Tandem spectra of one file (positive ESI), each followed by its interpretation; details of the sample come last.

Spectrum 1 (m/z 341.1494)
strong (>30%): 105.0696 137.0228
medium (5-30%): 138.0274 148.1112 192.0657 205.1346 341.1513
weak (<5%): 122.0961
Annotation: C19H21N2O4+; most likely C19H20N2O4 as [M+H]+. No structure assigned. Likely class: Carboxylic acids and derivatives. Observed at 5.8 min.
Assigned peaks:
- 341.1513: C19H21N2O4+ (precursor)
- 192.0657: C10H10NO3+
- 148.1112: C10H14N+
- 137.0228: C7H5O3+
- 105.0696: C8H9+

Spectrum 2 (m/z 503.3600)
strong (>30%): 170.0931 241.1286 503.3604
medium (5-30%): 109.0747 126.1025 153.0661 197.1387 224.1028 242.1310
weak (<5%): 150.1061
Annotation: Composition C28H47N4O4+; not identified further. Observed at 6.5 min.
Assigned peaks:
- 503.3604: C28H47N4O4+ (precursor)
- 241.1286: C10H17N4O3+
- 224.1028: C10H14N3O3+
- 197.1387: C9H17N4O+
- 153.0661: C7H9N2O2+
- 126.1025: C6H12N3+

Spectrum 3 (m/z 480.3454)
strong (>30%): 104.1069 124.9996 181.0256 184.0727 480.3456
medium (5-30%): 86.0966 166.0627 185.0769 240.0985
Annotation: Composition C24H51NO6P+; not identified further. Likely class: Glycerophospholipids. Observed at 7.2 min.
Assigned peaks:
- 480.3456: C24H51NO6P+ (precursor)
- 240.0985: C8H19NO5P+
- 184.0727: C5H15NO4P+
- 181.0256: C5H10O5P+
- 166.0627: C5H13NO3P+
- 124.9996: C2H6O4P+
- 104.1069: C5H14NO+
- 86.0966: C5H12N+

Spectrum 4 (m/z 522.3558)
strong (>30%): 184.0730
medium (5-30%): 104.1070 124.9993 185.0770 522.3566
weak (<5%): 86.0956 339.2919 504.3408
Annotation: Fragments are those of a lysophosphatidylcholine. Mass fits LPC 18:1, C26H52NO7P, as [M+H]+. Observed at 7.2 min.
Assigned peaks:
- 522.3566: C26H53NO7P+ (precursor)
- 184.0730: C5H15NO4P+
- 124.9993: C2H6O4P+
- 104.1070: C5H14NO+

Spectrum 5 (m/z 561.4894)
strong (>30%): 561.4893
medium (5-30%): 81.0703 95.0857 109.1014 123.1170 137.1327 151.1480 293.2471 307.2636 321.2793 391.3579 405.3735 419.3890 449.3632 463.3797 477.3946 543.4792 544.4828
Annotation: Composition C36H65O4+; not identified further. Likely class: Fatty Acyls. Observed at 8.6 min.
Assigned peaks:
- 561.4893: C36H65O4+ (precursor)
- 543.4792: C36H63O3+ (H2O lost)
- 477.3946: C30H53O4+ (C6H12 lost)
- 463.3797: C29H51O4+ (C7H14 lost)
- 449.3632: C28H49O4+
- 419.3890: C28H51O2+
- 405.3735: C27H49O2+
- 391.3579: C26H47O2+
- 321.2793: C21H37O2+
- 307.2636: C20H35O2+
- 293.2471: C19H33O2+
- 151.1480: C11H19+
- 137.1327: C10H17+
- 123.1170: C9H15+
- 109.1014: C8H13+
- 95.0857: C7H11+
- 81.0703: C6H9+

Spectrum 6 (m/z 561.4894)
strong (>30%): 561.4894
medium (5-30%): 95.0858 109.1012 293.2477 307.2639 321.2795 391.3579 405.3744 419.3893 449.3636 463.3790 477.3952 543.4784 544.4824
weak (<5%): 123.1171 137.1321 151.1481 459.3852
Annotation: Composition C36H65O4+; not identified further. Likely class: Fatty Acyls. Observed at 8.6 min.
Assigned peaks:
- 561.4894: C36H65O4+ (precursor)
- 543.4784: C36H63O3+ (H2O lost)
- 477.3952: C30H53O4+ (C6H12 lost)
- 463.3790: C29H51O4+ (C7H14 lost)
- 459.3852: C30H51O3+
- 449.3636: C28H49O4+
- 419.3893: C28H51O2+
- 405.3744: C27H49O2+
- 391.3579: C26H47O2+
- 321.2795: C21H37O2+
- 307.2639: C20H35O2+
- 293.2477: C19H33O2+
- 151.1481: C11H19+
- 137.1321: C10H17+
- 123.1171: C9H15+
- 109.1012: C8H13+
- 95.0858: C7H11+

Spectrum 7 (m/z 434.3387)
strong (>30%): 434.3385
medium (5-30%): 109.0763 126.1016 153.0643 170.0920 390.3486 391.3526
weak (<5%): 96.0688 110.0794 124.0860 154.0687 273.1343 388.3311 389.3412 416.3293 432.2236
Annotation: C25H44N3O3+; most likely C25H43N3O3 as [M+H]+. No structure assigned. Likely class: Carboxylic acids and derivatives. Observed at 7.0 min.
Assigned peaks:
- 434.3385: C25H44N3O3+ (precursor)
- 390.3486: C24H44N3O+ (CO2 lost)
- 388.3311: C24H42N3O+ (CH2O2 lost)
- 170.0920: C7H12N3O2+
- 126.1016: C6H12N3+
- 124.0860: C6H10N3+
- 109.0763: C6H9N2+

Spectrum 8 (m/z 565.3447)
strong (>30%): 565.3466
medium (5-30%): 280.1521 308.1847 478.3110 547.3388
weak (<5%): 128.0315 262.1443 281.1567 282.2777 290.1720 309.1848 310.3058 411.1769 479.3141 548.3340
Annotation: C28H50N2NaO8+; most likely C28H50N2O8 as [M+Na]+. No structure assigned. Likely class: Macrolides and analogues. Observed at 7.4 min.
Assigned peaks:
- 565.3466: C28H50N2NaO8+ (precursor)
- 478.3110: C25H45NNaO6+ (C3H5NO2 lost)
- 309.1848: C21H25O2+
- 290.1720: C15H25NNaO3+
- 282.2777: C18H36NO+
- 280.1521: C13H23NNaO4+
- 262.1443: C15H20NO3+
- 128.0315: C3H7NNaO3+
Possible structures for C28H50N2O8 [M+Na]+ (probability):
- Serratamolide C, CCCCCCCCCC1CC(=O)NC(CO)C(=O)OC(CCCCCCC)CC(=O)NC(CO)C(=O)O1 0.28
- other 0.72

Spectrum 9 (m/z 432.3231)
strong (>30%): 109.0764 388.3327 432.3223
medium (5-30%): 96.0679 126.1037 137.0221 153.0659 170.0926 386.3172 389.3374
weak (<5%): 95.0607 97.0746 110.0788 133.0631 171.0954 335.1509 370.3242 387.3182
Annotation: C25H42N3O3+; most likely C25H41N3O3 as [M+H]+. No structure assigned. Likely class: Carboxylic acids and derivatives. Observed at 6.6 min.
Assigned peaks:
- 432.3223: C25H42N3O3+ (precursor)
- 388.3327: C24H42N3O+ (CO2 lost)
- 386.3172: C24H40N3O+ (CH2O2 lost)
- 170.0926: C7H12N3O2+
- 153.0659: C7H9N2O2+
- 109.0764: C6H9N2+
- 95.0607: C5H7N2+

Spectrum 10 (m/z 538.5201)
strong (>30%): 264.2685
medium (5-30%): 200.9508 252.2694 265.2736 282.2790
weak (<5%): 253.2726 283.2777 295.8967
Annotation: Fragments are those of a ceramide. Mass fits Cer 18:1;O2/16:0, C34H67NO3, as [M+H]+. Observed at 11.3 min.
Assigned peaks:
- 282.2790: C18H36NO+
- 264.2685: C18H34N+
- 252.2694: C17H34N+

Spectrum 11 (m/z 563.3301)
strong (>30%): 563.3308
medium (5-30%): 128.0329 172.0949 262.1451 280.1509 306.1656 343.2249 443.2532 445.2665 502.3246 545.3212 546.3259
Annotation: C28H48N2NaO8+; most likely C28H48N2O8 as [M+Na]+. No structure assigned. This ion alone may not settle the call. Observed at 7.2 min.
Assigned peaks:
- 563.3308: C28H48N2NaO8+ (precursor)
- 546.3259: C28H47N2NaO7+•
- 545.3212: C28H46N2NaO7+ (H2O lost)
- 306.1656: C15H25NNaO4+
- 280.1509: C13H23NNaO4+
- 172.0949: C6H15NNaO3+

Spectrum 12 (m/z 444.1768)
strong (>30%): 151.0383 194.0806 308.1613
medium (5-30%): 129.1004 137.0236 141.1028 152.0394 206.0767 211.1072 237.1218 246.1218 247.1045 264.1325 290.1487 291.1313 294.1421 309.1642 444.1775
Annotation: C22H26N3O7+; most likely C22H25N3O7 as [M+H]+. No structure assigned. Observed at 5.4 min.
Assigned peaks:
- 444.1775: C22H26N3O7+ (precursor)
- 290.1487: C15H20N3O3+
- 264.1325: C13H18N3O3+
- 237.1218: C12H17N2O3+
- 211.1072: C10H15N2O3+
- 206.0767: C6H12N3O5+
- 194.0806: C10H12NO3+
- 151.0383: C8H7O3+
- 141.1028: C7H13N2O+
- 137.0236: C7H5O3+
Possible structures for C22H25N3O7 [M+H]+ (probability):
- Photobactin, CC1OC(c2cccc(O)c2O)=NC1C(=O)NCCCCNC(=O)c1cccc(O)c1O 0.10
- other 0.90

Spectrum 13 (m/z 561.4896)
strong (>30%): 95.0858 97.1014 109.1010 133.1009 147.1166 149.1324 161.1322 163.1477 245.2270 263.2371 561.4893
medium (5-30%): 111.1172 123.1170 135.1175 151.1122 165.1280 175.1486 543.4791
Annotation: Composition C36H65O4+; not identified further. Likely class: Fatty Acyls. Observed at 8.5 min.
Assigned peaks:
- 561.4893: C36H65O4+ (precursor)
- 543.4791: C36H63O3+ (H2O lost)
- 263.2371: C18H31O+
- 245.2270: C18H29+
- 175.1486: C13H19+
- 165.1280: C11H17O+
- 163.1477: C12H19+
- 161.1322: C12H17+
- 151.1122: C10H15O+
- 149.1324: C11H17+
- 147.1166: C11H15+
- 135.1175: C10H15+
- 133.1009: C10H13+
- 123.1170: C9H15+
- 111.1172: C8H15+
- 109.1010: C8H13+
- 97.1014: C7H13+
- 95.0858: C7H11+

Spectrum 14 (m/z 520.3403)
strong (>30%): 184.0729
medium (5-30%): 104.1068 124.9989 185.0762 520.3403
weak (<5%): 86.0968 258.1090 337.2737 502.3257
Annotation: Lipid: LPC 18:2 (C26H50NO7P, [M+H]+). Observed at 6.8 min.
Assigned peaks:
- 520.3403: C26H51NO7P+ (precursor)
- 502.3257: C26H49NO6P+ (H2O lost)
- 184.0729: C5H15NO4P+
- 124.9989: C2H6O4P+
- 104.1068: C5H14NO+

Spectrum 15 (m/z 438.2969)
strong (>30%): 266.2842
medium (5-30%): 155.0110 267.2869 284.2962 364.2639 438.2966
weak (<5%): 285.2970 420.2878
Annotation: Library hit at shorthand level: LPE O-16:1 | C21H44NO6P | [M+H]+. Belongs to ether lysophosphatidylethanolamine. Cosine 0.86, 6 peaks. Observed at 7.1 min.
Assigned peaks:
- 438.2966: C21H45NO6P+ (precursor)
- 420.2878: C21H43NO5P+ (H2O lost)
- 284.2962: C18H38NO+
- 266.2842: C18H36N+
- 155.0110: C3H8O5P+

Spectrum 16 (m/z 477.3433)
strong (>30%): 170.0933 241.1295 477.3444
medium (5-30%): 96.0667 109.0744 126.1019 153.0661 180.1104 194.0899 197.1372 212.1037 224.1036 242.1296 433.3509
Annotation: C26H45N4O4+; most likely C26H44N4O4 as [M+H]+. No structure assigned. Observed at 6.3 min.
Assigned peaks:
- 477.3444: C26H45N4O4+ (precursor)
- 433.3509: C25H45N4O2+ (CO2 lost)
- 241.1295: C10H17N4O3+
- 224.1036: C10H14N3O3+
- 212.1037: C9H14N3O3+
- 153.0661: C7H9N2O2+
- 126.1019: C6H12N3+
Possible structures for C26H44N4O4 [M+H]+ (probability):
- CCCCCCC=CCCCCCCCC(=O)NCCC(=O)NC(Cc1cncn1C)C(=O)O (in silico) 0.22
- other 0.78

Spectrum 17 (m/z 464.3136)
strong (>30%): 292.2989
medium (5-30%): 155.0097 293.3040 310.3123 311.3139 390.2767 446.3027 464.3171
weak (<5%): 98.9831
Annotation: C23H47NO6P+; most likely C23H46NO6P as [M+H]+. No structure assigned. Likely class: Glycerophospholipids. Observed at 7.3 min.
Assigned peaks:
- 464.3171: C23H47NO6P+ (precursor)
- 446.3027: C23H45NO5P+ (H2O lost)
- 390.2767: C20H41NO4P+ (C3H6O2 lost)
- 292.2989: C20H38N+
- 155.0097: C3H8O5P+
Possible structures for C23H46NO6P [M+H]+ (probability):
- CCCCCC=CCC=CCCCCCCCCNCCOP(=O)(O)OCC(O)CO (in silico) 0.14
- other 0.86

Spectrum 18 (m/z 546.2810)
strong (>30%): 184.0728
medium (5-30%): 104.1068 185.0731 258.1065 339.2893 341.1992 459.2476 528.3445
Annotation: No confident match or formula. Observed at 7.0 min.

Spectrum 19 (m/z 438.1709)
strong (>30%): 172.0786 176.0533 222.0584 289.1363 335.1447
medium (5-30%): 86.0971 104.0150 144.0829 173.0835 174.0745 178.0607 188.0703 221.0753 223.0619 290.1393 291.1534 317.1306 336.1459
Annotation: Not annotated. Observed at 4.8 min.

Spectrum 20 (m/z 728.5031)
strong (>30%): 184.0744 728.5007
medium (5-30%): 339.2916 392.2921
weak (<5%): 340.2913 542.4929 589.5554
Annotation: No annotation. Observed at 9.6 min.

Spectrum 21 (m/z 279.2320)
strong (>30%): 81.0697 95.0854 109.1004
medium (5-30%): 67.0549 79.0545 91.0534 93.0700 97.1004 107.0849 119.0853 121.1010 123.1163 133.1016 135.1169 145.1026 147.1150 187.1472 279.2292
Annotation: FA 18:3, C18H30O2, [M+H]+ (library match). Compound class: fatty acid. Observed at 8.2 min.
Assigned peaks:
- 279.2292: C18H31O2+ (precursor)
- 135.1169: C10H15+
- 133.1016: C10H13+
- 123.1163: C9H15+
- 121.1010: C9H13+
- 119.0853: C9H11+
- 109.1004: C8H13+
- 107.0849: C8H11+
- 97.1004: C7H13+
- 95.0854: C7H11+
- 93.0700: C7H9+
- 91.0534: C7H7+
- 81.0697: C6H9+
- 79.0545: C6H7+
- 67.0549: C5H7+

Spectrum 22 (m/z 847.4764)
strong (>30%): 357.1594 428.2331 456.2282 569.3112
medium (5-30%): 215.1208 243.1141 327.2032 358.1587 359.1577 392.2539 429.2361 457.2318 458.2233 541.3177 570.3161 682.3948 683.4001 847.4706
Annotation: No confident match or formula. Observed at 5.5 min.

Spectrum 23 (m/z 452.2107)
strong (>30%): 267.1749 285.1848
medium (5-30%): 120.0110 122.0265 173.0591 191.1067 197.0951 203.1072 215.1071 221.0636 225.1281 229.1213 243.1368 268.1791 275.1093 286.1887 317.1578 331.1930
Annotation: C23H34NO6S+; most likely C23H33NO6S as [M+H]+. No structure assigned. Likely class: Prenol lipids. Observed at 4.8 min.
Assigned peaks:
- 331.1930: C17H31O4S+
- 317.1578: C19H25O2S+
- 285.1848: C19H25O2+
- 275.1093: C16H19O2S+
- 267.1749: C19H23O+
- 243.1368: C16H19O2+
- 229.1213: C15H17O2+
- 225.1281: C16H17O+
- 221.0636: C12H13O2S+
- 215.1071: C14H15O2+
- 203.1072: C13H15O2+
- 197.0951: C14H13O+
- 191.1067: C12H15O2+
- 173.0591: C11H9O2+
- 122.0265: C3H8NO2S+
- 120.0110: C3H6NO2S+

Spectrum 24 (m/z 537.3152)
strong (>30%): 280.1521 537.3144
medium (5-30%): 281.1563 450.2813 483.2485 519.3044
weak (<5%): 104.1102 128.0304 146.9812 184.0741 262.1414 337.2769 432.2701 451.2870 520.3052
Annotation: Composition C26H46N2NaO8+; not identified further. Likely class: Macrolides and analogues. Observed at 6.8 min.
Assigned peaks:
- 537.3144: C26H46N2NaO8+ (precursor)
- 519.3044: C26H44N2NaO7+ (H2O lost)
- 450.2813: C23H41NNaO6+ (C3H5NO2 lost)
- 432.2701: C23H39NNaO5+
- 280.1521: C13H23NNaO4+
- 262.1414: C13H21NNaO3+
- 184.0741: C10H11NNaO+

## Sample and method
Source given for the study: food metagenome
Mass spectrometer: maXis
Preparation in this study: Ethanol-water (19:1) extraction using FoodOmics protocol; sulfadimethoxine internal standard; C18 reverse-phase UHPLC; Bruker maXis Impact HD, ESI positive, MS and MS/MS.
Run details: method: C18 RP-UHPLC, positive ESI, maXis Impact; material: ground meat; strain: Empire brand, raised without antibiotics; extract: ethanol-water (19:1)
Title: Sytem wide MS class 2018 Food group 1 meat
